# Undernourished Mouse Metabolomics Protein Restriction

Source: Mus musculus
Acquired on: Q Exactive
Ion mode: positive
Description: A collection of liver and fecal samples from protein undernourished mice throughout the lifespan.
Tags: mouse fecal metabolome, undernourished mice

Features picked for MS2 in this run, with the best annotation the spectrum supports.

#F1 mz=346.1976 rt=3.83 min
* 55.0544 (9) <C4H7+>
* 72.0807 (100) <C4H10N+>
* 86.0963 (31) <C5H12N+>
* 88.0392 (8) <C3H6NO2+>
* 127.0864 (7) <C6H11N2O+>
* 132.1018 (10) <C6H14NO2+>
* 142.0861 (9) <C7H12NO2+>
* 169.0972 (7) <C8H13N2O2+>
* 187.1075 (43) <C8H15N2O3+>
* 201.1233 (13) <C9H17N2O3+>
* 214.1181 (5) <C9H16N3O3+>
* 215.1024 (28) <C9H15N2O4+>
* 229.1182 (5) <C10H17N2O4+>
* 247.1284 (7) <C10H19N2O5+>
Ion C15H28N3O6+, likely [M+H]+ of C15H27N3O6; structure open.
Ranked candidates for C15H27N3O6 [M+H]+: Val-Asp-Ile, CCC(C)C(NC(=O)C(CC(=O)O)NC(=O)C(N)C(C)C)C(=O)O (9%) | Val-Asp-Leu, CC(C)CC(NC(=O)C(CC(=O)O)NC(=O)C(N)C(C)C)C(=O)O (7%) | none of these (84%)

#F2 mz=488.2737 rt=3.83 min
* 70.0651 (46) <C4H8N+>
* 72.0807 (61) <C4H10N+>
* 84.0444 (19) <C4H6NO+>
* 84.0807 (25) <C5H10N+>
* 86.0963 (100) <C5H12N+>
* 101.0709 (10) <C4H9N2O+>
* 102.0550 (13) <C4H8NO2+>
* 129.0659 (8) <C5H9N2O2+>
* 129.1021 (22) <C6H13N2O+>
* 132.1018 (10) <C6H14NO2+>
* 143.1179 (11) <C7H15N2O+>
* 171.1130 (8) <C8H15N2O2+>
* 187.0714 (8) <C7H11N2O4+>
* 357.1761 (7) <C15H25N4O6+>
Ion C21H38N5O8+, likely [M+H]+ of C21H37N5O8; structure open.

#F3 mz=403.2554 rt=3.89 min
* 70.0651 (13) <C4H8N+>
* 72.0807 (60) <C4H10N+>
* 74.0600 (9) <C3H8NO+>
* 86.0963 (100) <C5H12N+>
* 129.1022 (29) <C6H13N2O+>
* 132.1020 (9) <C6H14NO2+>
* 143.1178 (16) <C7H15N2O+>
* 157.0971 (9) <C7H13N2O2+>
* 171.1129 (9) <C8H15N2O2+>
* 201.1229 (7) <C9H17N2O3+>
* 231.1701 (7) <C11H23N2O3+>
* 233.1494 (11) <C10H21N2O4+>
* 247.1285 (20) <C10H19N2O5+>
* 272.1241 (7) <C11H18N3O5+>
Ion C18H35N4O6+, likely [M+H]+ of C18H34N4O6; structure open. Class: Polypeptides.

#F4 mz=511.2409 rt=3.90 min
* 70.0651 (13) <C4H8N+>
* 72.0807 (6) <C4H10N+>
* 74.0600 (14) <C3H8NO+>
* 84.0808 (6) <C5H10N+>
* 86.0963 (17) <C5H12N+>
* 91.0541 (10) <C7H7+>
* 110.0713 (14) <C5H8N3+>
* 119.0491 (10) <C8H7O+>
* 129.0656 (6) <C5H9N2O2+>
* 136.0757 (100) <C8H10NO+>
* 171.0765 (6) <C7H11N2O3+>
* 217.0815 (10) <C8H13N2O5+>
* 295.1649 (21) <C15H23N2O4+>
* 380.1442 (6) <C17H22N3O7+>
Ion C23H35N4O9+, likely [M+H]+ of C23H34N4O9; structure open.
Ranked candidates for C23H34N4O9 [M+H]+: CC(C)CC(NC(=O)C(Cc1ccc(O)cc1)NC(=O)C(CC(=O)O)NC(=O)C(N)C(C)O)C(=O)O (in silico) (6%) | CCC(C)C(NC(=O)C(Cc1ccc(O)cc1)NC(=O)C(CC(=O)O)NC(=O)C(N)C(C)O)C(=O)O (in silico) (6%) | none of these (88%)

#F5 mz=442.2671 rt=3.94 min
* 70.0651 (100) <C4H8N+>
* 72.0808 (34) <C4H10N+>
* 86.0964 (19) <C5H12N+>
* 107.0490 (6) <C7H7O+>
* 120.0807 (12) <C8H10N+>
* 127.0866 (7) <C6H11N2O+>
* 141.1022 (8) <C7H13N2O+>
* 186.1236 (14) <C8H16N3O2+>
* 206.1172 (8) <C12H16NO2+>
* 214.1185 (8) <C9H16N3O3+>
* 215.1389 (7) <C10H19N2O3+>
* 228.1342 (6) <C10H18N3O3+>
* 229.1545 (80) <C11H21N2O3+>
* 442.2690 (8) <precursor>
Ion C20H36N5O6+, likely [M+H]+ of C20H35N5O6; structure open.
Ranked candidates for C20H35N5O6 [M+H]+: CCC(C)C(NC(=O)C1CCCN1C(=O)C(NC(=O)C(N)CC(N)=O)C(C)C)C(=O)O (in silico) (10%) | CC(C)CC(NC(=O)C1CCCN1C(=O)C(NC(=O)C(N)CC(N)=O)C(C)C)C(=O)O (in silico) (5%) | none of these (85%)

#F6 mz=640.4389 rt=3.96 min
* 70.0651 (85) <C4H8N+>
* 72.0807 (41) <C4H10N+>
* 84.0443 (7) <C4H6NO+>
* 84.0807 (25) <C5H10N+>
* 86.0963 (100) <C5H12N+>
* 120.0807 (7) <C8H10N+>
* 129.1019 (17) <C6H13N2O+>
* 130.0858 (8) <C6H12NO2+>
* 143.1179 (39) <C7H15N2O+>
* 147.1127 (11) <C6H15N2O2+>
* 171.1127 (33) <C8H15N2O2+>
* 244.1651 (32) <C11H22N3O3+>
* 284.1962 (15) <C14H26N3O3+>
* 640.4380 (58) <precursor>
Ion formula C31H58N7O7+; adduct and structure open.

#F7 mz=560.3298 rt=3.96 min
* 69.0698 (4) <C5H9+>
* 70.0651 (12) <C4H8N+>
* 72.0807 (29) <C4H10N+>
* 84.0444 (11) <C4H6NO+>
* 86.0963 (100) <C5H12N+>
* 102.0549 (11) <C4H8NO2+>
* 132.1018 (17) <C6H14NO2+>
* 143.1179 (7) <C7H15N2O+>
* 185.1647 (22) <C10H21N2O+>
* 213.1595 (17) <C11H21N2O2+>
* 300.1553 (4) <C13H22N3O5+>
* 330.1651 (8) <C14H24N3O6+>
* 342.2021 (8) <C16H28N3O5+>
* 348.1762 (6) <C14H26N3O7+>
Ion C25H46N5O9+, likely [M+H]+ of C25H45N5O9; structure open.

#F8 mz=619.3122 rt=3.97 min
* 56.0497 (17) <C3H6N+>
* 70.0651 (62) <C4H8N+>
* 72.0807 (28) <C4H10N+>
* 84.0807 (53) <C5H10N+>
* 86.0963 (100) <C5H12N+>
* 88.0393 (19) <C3H6NO2+>
* 98.0601 (16) <C5H8NO+>
* 104.0528 (41) <C4H10NS+>
* 129.1022 (29) <C6H13N2O+>
* 146.0634 (51) <C6H12NOS+>
* 174.0583 (52) <C7H12NO2S+>
* 289.0847 (24)
* 360.1215 (26) <C14H22N3O6S+>
* 619.3101 (81) <precursor>
Ion C26H47N6O9S+, likely [M+H]+ of C26H46N6O9S; structure open. Class: Polypeptides.
Ranked candidates for C26H46N6O9S [M+H]+: CCC(C)C(NC(=O)C(C)NC(=O)C(CC(=O)O)NC(=O)C(CCSC)NC(C)=O)C(=O)NC(CCCCN)C(=O)O (in silico) (15%) | none of these (85%)

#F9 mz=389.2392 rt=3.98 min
* 60.0445 (10) <C2H6NO+>
* 70.0651 (3)
* 72.0807 (8) <C4H10N+>
* 74.0599 (4)
* 86.0963 (100) <C5H12N+>
* 87.0553 (7) <C3H7N2O+>
* 89.0596 (6) <C4H9O2+>
* 128.1070 (6) <C7H14NO+>
* 132.1019 (4) <C6H14NO2+>
* 133.0856 (3)
* 173.1284 (49) <C8H17N2O2+>
* 189.1232 (30) <C8H17N2O3+>
* 201.1232 (28) <C9H17N2O3+>
* 314.2074 (4)
Ion C17H33N4O6+, likely [M+H]+ of C17H32N4O6; structure open.
Ranked candidates for C17H32N4O6 [M+H]+: CC(C)CC(NC(=O)C(N)CO)C(=O)NC(CC(C)C)C(=O)NCC(=O)O (in silico) (12%) | CCC(C)C(NC(=O)C(N)CO)C(=O)NC(CC(C)C)C(=O)NCC(=O)O (in silico) (3%) | none of these (85%)

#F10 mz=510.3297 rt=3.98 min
* 70.0651 (87) <C4H8N+>
* 72.0807 (7) <C4H10N+>
* 84.0807 (3)
* 86.0963 (51) <C5H12N+>
* 116.0705 (19) <C5H10NO2+>
* 120.0808 (3)
* 129.1020 (3)
* 136.0756 (4)
* 141.1022 (9) <C7H13N2O+>
* 169.0970 (10) <C8H13N2O2+>
* 199.1801 (10) <C11H23N2O+>
* 213.1231 (100) <C10H17N2O3+>
* 227.1746 (6) <C12H23N2O2+>
* 284.1599 (16) <C13H22N3O4+>
Ion C25H44N5O6+, likely [M+H]+ of C25H43N5O6; structure open. Class: Polypeptides.
Ranked candidates for C25H43N5O6 [M+H]+: CC(C)CC(N)C(=O)NC(CC(C)C)C(=O)NC(C)C(=O)N1CCCC1C(=O)N1CCCC1C(=O)O (in silico) (6%) | CCC(C)C(N)C(=O)NC(C(=O)NC(C)C(=O)N1CCCC1C(=O)N1CCCC1C(=O)O)C(C)CC (in silico) (3%) | CCC(C)C(NC(=O)C(N)CC(C)C)C(=O)NC(C)C(=O)N1CCCC1C(=O)N1CCCC1C(=O)O (in silico) (3%) | none of these (88%)

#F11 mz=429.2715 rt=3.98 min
* 70.0651 (100) <C4H8N+>
* 72.0807 (16) <C4H10N+>
* 74.0600 (6) <C3H8NO+>
* 84.0807 (5) <C5H10N+>
* 86.0963 (16) <C5H12N+>
* 101.0709 (5) <C4H9N2O+>
* 110.0709 (3)
* 116.0705 (4)
* 120.0806 (3)
* 128.1067 (4) <C7H14NO+>
* 173.1284 (14) <C8H17N2O2+>
* 201.1233 (8) <C9H17N2O3+>
* 215.1391 (8) <C10H19N2O3+>
* 229.1544 (69) <C11H21N2O3+>
Ion C20H37N4O6+, likely [M+H]+ of C20H36N4O6; structure open.
Ranked candidates for C20H36N4O6 [M+H]+: CCC(C)C(NC(=O)C1CCCN1C(=O)C(NC(=O)C(N)C(C)O)C(C)C)C(=O)O (in silico) (9%) | CC(C)CC(NC(=O)C1CCCN1C(=O)C(NC(=O)C(N)C(C)O)C(C)C)C(=O)O (in silico) (3%) | none of these (88%)

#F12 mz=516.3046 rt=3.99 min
* 55.0544 (7) <C4H7+>
* 70.0651 (25) <C4H8N+>
* 72.0807 (100) <C4H10N+>
* 84.0444 (8) <C4H6NO+>
* 86.0963 (43) <C5H12N+>
* 102.0549 (11) <C4H8NO2+>
* 129.1023 (9) <C6H13N2O+>
* 159.0762 (9) <C6H11N2O3+>
* 171.1489 (16) <C9H19N2O+>
* 187.0711 (10) <C7H11N2O4+>
* 199.1440 (10) <C10H19N2O2+>
* 286.1390 (8) <C12H20N3O5+>
* 314.1698 (11) <C14H24N3O5+>
* 385.2083 (11) <C17H29N4O6+>
Ion C23H42N5O8+, likely [M+H]+ of C23H41N5O8; structure open.

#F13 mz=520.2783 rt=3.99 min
* 70.0651 (100) <C4H8N+>
* 72.0807 (27) <C4H10N+>
* 74.0599 (5) <C3H8NO+>
* 84.0444 (10) <C4H6NO+>
* 84.0807 (10) <C5H10N+>
* 86.0963 (29) <C5H12N+>
* 102.0549 (6) <C4H8NO2+>
* 110.0711 (7) <C5H8N3+>
* 120.0807 (51) <C8H10N+>
* 129.1024 (7) <C6H13N2O+>
* 143.1178 (13) <C7H15N2O+>
* 171.1131 (9) <C8H15N2O2+>
* 203.1024 (56) <C8H15N2O4+>
* 350.1705 (15) <C17H24N3O5+>
Ion C25H38N5O7+, likely [M+H]+ of C25H37N5O7; structure open.
Ranked candidates for C25H37N5O7 [M+H]+: CC(N)C(=O)NC(C(=O)NC(Cc1ccccc1)C(=O)N1CCCC1C(=O)NC(CO)C(=O)O)C(C)C (in silico) (14%) | none of these (86%)

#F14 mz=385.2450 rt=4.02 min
* 70.0651 (100) <C4H8N+>
* 72.0807 (20) <C4H10N+>
* 74.0057 (3)
* 74.0235 (13) <C2H4NO2+>
* 86.0963 (28) <C5H12N+>
* 116.0704 (12) <C5H10NO2+>
* 129.1020 (11) <C6H13N2O+>
* 143.1178 (3)
* 151.9833 (8)
* 157.0972 (3)
* 215.1404 (8)
* 216.1303 (5)
* 229.1542 (63) <C11H21N2O3+>
* 270.1800 (4) <C13H24N3O3+>
Ion C18H33N4O5+, likely [M+H]+ of C18H32N4O5; structure open.
Ranked candidates for C18H32N4O5 [M+H]+: CC(C)CC(NC(=O)C1CCCN1C(=O)CNC(=O)C(N)C(C)C)C(=O)O (in silico) (4%) | CCC(C)C(NC(=O)C1CCCN1C(=O)CNC(=O)C(N)C(C)C)C(=O)O (in silico) (4%) | CCC(C)C(NC(=O)C1CCCN1C(=O)C(NC(=O)CN)C(C)C)C(=O)O (in silico) (3%) | none of these (89%)

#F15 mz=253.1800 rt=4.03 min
* 67.0542 (28) <C5H7+>
* 69.0698 (20) <C5H9+>
* 81.0697 (53) <C6H9+>
* 93.0698 (26) <C7H9+>
* 95.0854 (100) <C7H11+>
* 105.0698 (17) <C8H9+>
* 107.0854 (43) <C8H11+>
* 109.1011 (51) <C8H13+>
* 119.0854 (30) <C9H11+>
* 133.1011 (20) <C10H13+>
* 217.1586 (18) <C15H21O+>
* 223.1688 (40) <C14H23O2+>
* 235.1688 (70) <C15H23O2+>
* 253.1801 (18) <precursor>
Ion C15H25O3+, likely [M+H]+ of C15H24O3; structure open.

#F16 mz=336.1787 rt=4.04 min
* 72.0807 (49)
* 86.0964 (7)
* 105.0698 (9) <C8H9+>
* 107.0491 (14) <C7H7O+>
* 120.0807 (15)
* 131.0489 (12) <C9H7O+>
* 133.0647 (78) <C9H9O+>
* 143.1177 (27)
* 145.0647 (24) <C10H9O+>
* 166.0863 (9) <C9H12NO2+>
* 171.0804 (14) <C12H11O+>
* 171.1126 (16)
* 237.0908 (8) <C16H13O2+>
* 265.1218 (100) <C18H17O2+>
Ion formula C18H26NO5+; adduct and structure open.

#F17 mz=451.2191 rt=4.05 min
* 70.0651 (5) <C4H8N+>
* 72.0807 (7) <C4H10N+>
* 86.0963 (21) <C5H12N+>
* 88.0392 (3)
* 103.0541 (4)
* 120.0807 (100) <C8H10N+>
* 127.0502 (4) <C5H7N2O2+>
* 132.1018 (9) <C6H14NO2+>
* 177.1020 (4) <C10H13N2O+>
* 201.1232 (4)
* 205.0971 (7) <C11H13N2O2+>
* 247.1284 (14) <C10H19N2O5+>
* 320.1236 (16) <C15H18N3O5+>
* 451.2162 (3) <precursor>
Ion C21H31N4O7+, likely [M+H]+ of C21H30N4O7; structure open. Class: Polypeptides.
Ranked candidates for C21H30N4O7 [M+H]+: CCC(C)C(NC(=O)C(CC(=O)O)NC(=O)CNC(=O)C(N)Cc1ccccc1)C(=O)O (in silico) (12%) | CC(C)CC(NC(=O)C(CC(=O)O)NC(=O)CNC(=O)C(N)Cc1ccccc1)C(=O)O (in silico) (3%) | none of these (85%)

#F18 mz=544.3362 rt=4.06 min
* 70.0651 (27) <C4H8N+>
* 72.0807 (11) <C4H10N+>
* 84.0443 (8) <C4H6NO+>
* 86.0963 (100) <C5H12N+>
* 102.0549 (11) <C4H8NO2+>
* 173.0919 (11) <C7H13N2O3+>
* 199.1801 (19) <C11H23N2O+>
* 201.0865 (19) <C8H13N2O4+>
* 227.1752 (16) <C12H23N2O2+>
* 229.1181 (6) <C10H17N2O4+>
* 229.1538 (9) <C11H21N2O3+>
* 298.2123 (5) <C15H28N3O3+>
* 318.1647 (10) <C13H24N3O6+>
* 427.2540 (6) <C20H35N4O6+>
Ion C25H46N5O8+, likely [M+H]+ of C25H45N5O8; structure open.

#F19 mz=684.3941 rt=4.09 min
* 70.0651 (100) <C4H8N+>
* 72.0807 (11) <C4H10N+>
* 84.0444 (4) <C4H6NO+>
* 84.0808 (4) <C5H10N+>
* 86.0963 (38) <C5H12N+>
* 110.0713 (5) <C5H8N3+>
* 120.0806 (6) <C8H10N+>
* 133.0607 (14) <C4H9N2O3+>
* 199.1075 (22) <C9H15N2O3+>
* 227.1021 (24) <C10H15N2O4+>
* 246.1443 (5) <C10H20N3O4+>
* 279.1328 (5) <C14H19N2O4+>
* 340.1859 (8) <C16H26N3O5+>
* 472.2395 (41) <C20H34N5O8+>
Ion C31H54N7O10+, likely [M+H]+ of C31H53N7O10; structure open.

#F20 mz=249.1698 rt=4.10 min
* 55.0545 (26) <C4H7+>
* 67.0543 (48) <C5H7+>
* 71.0491 (29) <C4H7O+>
* 79.0541 (27) <C6H7+>
* 81.0698 (79) <C6H9+>
* 83.0491 (37) <C5H7O+>
* 93.0698 (48) <C7H9+>
* 95.0855 (39) <C7H11+>
* 97.0648 (42) <C6H9O+>
* 107.0854 (27) <C8H11+>
* 149.1324 (31)
* 167.1429 (38)
* 195.1379 (100) <C12H19O2+>
* 213.1482 (86) <C12H21O3+>
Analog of 12-Hydroxy lauric acid (O=C(O)CCCCCCCCCCCO); mass difference +31.9898, +O2. Ion C12H25O5+, neutral C12H24O5. Treat the relationship as a lead only.

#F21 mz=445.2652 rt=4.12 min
* 70.0651 (11) <C4H8N+>
* 72.0807 (72) <C4H10N+>
* 84.0443 (6) <C4H6NO+>
* 84.0807 (17) <C5H10N+>
* 86.0963 (100) <C5H12N+>
* 102.0549 (14) <C4H8NO2+>
* 120.0807 (9) <C8H10N+>
* 132.1019 (7) <C6H14NO2+>
* 171.1489 (10) <C9H19N2O+>
* 173.0919 (11) <C7H13N2O3+>
* 201.0868 (18) <C8H13N2O4+>
* 245.1858 (16) <C12H25N2O3+>
* 314.1696 (12) <C14H24N3O5+>
* 409.2139 (15)
Ion C20H37N4O7+, likely [M+H]+ of C20H36N4O7; structure open.

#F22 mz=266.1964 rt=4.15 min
* 55.0544 (19) <C4H7+>
* 67.0543 (28) <C5H7+>
* 71.0491 (20) <C4H7O+>
* 81.0699 (45) <C6H9+>
* 83.0490 (21) <C5H7O+>
* 93.0698 (35) <C7H9+>
* 95.0855 (32) <C7H11+>
* 97.0647 (37) <C6H9O+>
* 107.0855 (23) <C8H11+>
* 149.1328 (29) <C11H17+>
* 167.1427 (32) <C11H19O+>
* 195.1381 (100) <C12H19O2+>
* 213.1482 (92) <C12H21O3+>
* 231.1588 (29) <C12H23O4+>
Ion C12H28NO5+, likely [M+NH4]+ of C12H24O5; structure open.
Ranked candidates for C12H24O5 [M+NH4]+: O=C(O)CCCCCCCCC(O)C(O)CO (in silico) (14%) | 12,12,12-trihydroxydodecanoic acid, O=C(O)CCCCCCCCCCC(O)(O)O (9%) | none of these (77%)

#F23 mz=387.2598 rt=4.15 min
* 55.0544 (4) <C4H7+>
* 69.0698 (6) <C5H9+>
* 70.0650 (10) <C4H8N+>
* 72.0807 (58) <C4H10N+>
* 84.0806 (13) <C5H10N+>
* 86.0963 (100) <C5H12N+>
* 115.0865 (6) <C5H11N2O+>
* 129.1021 (13) <C6H13N2O+>
* 132.1020 (5) <C6H14NO2+>
* 157.0969 (6) <C7H13N2O2+>
* 211.1436 (6) <C11H19N2O2+>
* 231.1697 (8) <C11H23N2O3+>
* 245.1852 (9) <C12H25N2O3+>
* 256.1654 (14) <C12H22N3O3+>
Ion C18H35N4O5+, likely [M+H]+ of C18H34N4O5; structure open.
Ranked candidates for C18H34N4O5 [M+H]+: CCC(C)C(NC(=O)C(NC(=O)C(NC(=O)CN)C(C)C)C(C)C)C(=O)O (in silico) (8%) | CC(C)CC(NC(=O)C(NC(=O)C(NC(=O)CN)C(C)C)C(C)C)C(=O)O (in silico) (3%) | none of these (89%)

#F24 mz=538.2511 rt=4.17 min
* 60.0445 (12) <C2H6NO+>
* 86.0963 (37) <C5H12N+>
* 87.0552 (22) <C3H7N2O+>
* 120.0807 (100) <C8H10N+>
* 127.0501 (14) <C5H7N2O2+>
* 132.1018 (30) <C6H14NO2+>
* 144.0807 (20) <C10H10N+>
* 162.0912 (22) <C10H12NO+>
* 173.0556 (7) <C6H9N2O4+>
* 207.1125 (92) <C11H15N2O2+>
* 235.1073 (32) <C12H15N2O3+>
* 292.1287 (8) <C14H18N3O4+>
* 304.1501 (10) <C12H22N3O6+>
* 407.1555 (16) <C18H23N4O7+>
Ion C24H36N5O9+, likely [M+H]+ of C24H35N5O9; structure open.
Ranked candidates for C24H35N5O9 [M+H]+: CC(C)CC(NC(=O)C(CC(=O)O)NC(=O)CNC(=O)C(Cc1ccccc1)NC(=O)C(N)CO)C(=O)O (in silico) (10%) | CCC(C)C(NC(=O)C(CC(=O)O)NC(=O)CNC(=O)C(Cc1ccccc1)NC(=O)C(N)CO)C(=O)O (in silico) (3%) | none of these (87%)

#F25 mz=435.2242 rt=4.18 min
* 70.0651 (33) <C4H8N+>
* 72.0807 (88) <C4H10N+>
* 87.0552 (28) <C3H7N2O+>
* 107.0490 (51) <C7H7O+>
* 116.0705 (77) <C5H10NO2+>
* 127.0865 (29) <C6H11N2O+>
* 141.1021 (33) <C7H13N2O+>
* 169.0969 (24) <C8H13N2O2+>
* 186.1235 (100) <C8H16N3O2+>
* 214.1183 (69) <C9H16N3O3+>
* 292.1653 (21) <C15H22N3O3+>
* 320.1597 (24) <C16H22N3O4+>
* 329.1811 (11) <C14H25N4O5+>
* 435.2220 (12) <precursor>
Ion C21H31N4O6+, likely [M+H]+ of C21H30N4O6; structure open.

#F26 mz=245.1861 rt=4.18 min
* 55.0544 (12) <C4H7+>
* 69.0698 (4) <C5H9+>
* 72.0807 (100) <C4H10N+>
* 79.0541 (5) <C6H7+>
* 81.0698 (4)
* 86.0963 (60) <C5H12N+>
* 93.0698 (6) <C7H9+>
* 121.1010 (11) <C9H13+>
* 132.1019 (6) <C6H14NO2+>
* 139.1117 (4)
* 146.1174 (45) <C7H16NO2+>
* 163.1113 (5) <C11H15O+>
* 185.1646 (4)
* 245.1854 (11) <precursor>
Ion formula C12H25N2O3+; adduct and structure open.

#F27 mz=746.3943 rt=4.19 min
* 69.0698 (6) <C5H9+>
* 70.0651 (11) <C4H8N+>
* 72.0807 (25) <C4H10N+>
* 84.0444 (9) <C4H6NO+>
* 86.0963 (100) <C5H12N+>
* 102.0549 (14) <C4H8NO2+>
* 132.1019 (6) <C6H14NO2+>
* 141.0658 (9) <C6H9N2O2+>
* 159.0764 (10) <C6H11N2O3+>
* 187.0712 (16) <C7H11N2O4+>
* 201.1232 (6) <C9H17N2O3+>
* 300.1552 (16)
* 399.2228 (9)
* 528.2673 (5)
Ion C32H56N7O13+, likely [M+H]+ of C32H55N7O13; structure open. Class: Carboxylic acids and derivatives.

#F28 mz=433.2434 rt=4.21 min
* 70.0651 (26) <C4H8N+>
* 71.0855 (6) <C5H11+>
* 72.0807 (32) <C4H10N+>
* 84.0807 (10) <C5H10N+>
* 86.0964 (38) <C5H12N+>
* 116.0706 (43) <C5H10NO2+>
* 120.0807 (100) <C8H10N+>
* 129.1023 (8) <C6H13N2O+>
* 143.1178 (22) <C7H15N2O+>
* 171.1127 (19) <C8H15N2O2+>
* 173.1287 (6) <C8H17N2O2+>
* 188.0704 (6) <C11H10NO2+>
* 263.1386 (33) <C14H19N2O3+>
* 318.1811 (9) <C17H24N3O3+>
Ion C22H33N4O5+, likely [M+H]+ of C22H32N4O5; structure open.
Ranked candidates for C22H32N4O5 [M+H]+: CC(N)C(=O)NC(C(=O)NC(Cc1ccccc1)C(=O)N1CCCC1C(=O)O)C(C)C (in silico) (14%) | none of these (86%)

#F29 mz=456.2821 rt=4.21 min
* 70.0652 (100) <C4H8N+>
* 72.0808 (5) <C4H10N+>
* 86.0964 (50) <C5H12N+>
* 127.0867 (10) <C6H11N2O+>
* 143.1178 (5) <C7H15N2O+>
* 155.0815 (27) <C7H11N2O2+>
* 163.0388 (5) <C9H7O3+>
* 200.1395 (9) <C9H18N3O2+>
* 212.1029 (29) <C9H14N3O3+>
* 228.1342 (9) <C10H18N3O3+>
* 229.1548 (11) <C11H21N2O3+>
* 297.1913 (16) <C14H25N4O3+>
* 325.1866 (15) <C15H25N4O4+>
* 456.2815 (32) <precursor>
Ion C21H38N5O6+, likely [M+H]+ of C21H37N5O6; structure open. Class: Polypeptides.

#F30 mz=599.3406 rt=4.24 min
* 70.0651 (100) <C4H8N+>
* 86.0964 (38) <C5H12N+>
* 107.0491 (8) <C7H7O+>
* 120.0808 (7) <C8H10N+>
* 136.0757 (12) <C8H10NO+>
* 141.1022 (31) <C7H13N2O+>
* 169.0970 (37) <C8H13N2O2+>
* 201.1234 (13) <C9H17N2O3+>
* 272.1277 (23) <C16H18NO3+>
* 282.1810 (9) <C14H24N3O3+>
* 366.1695 (7)
* 371.2282 (28)
* 397.2077 (14) <C18H29N4O6+>
* 510.2914 (7) <C24H40N5O7+>
Ion C27H47N6O9+, likely [M+H]+ of C27H46N6O9; structure open.
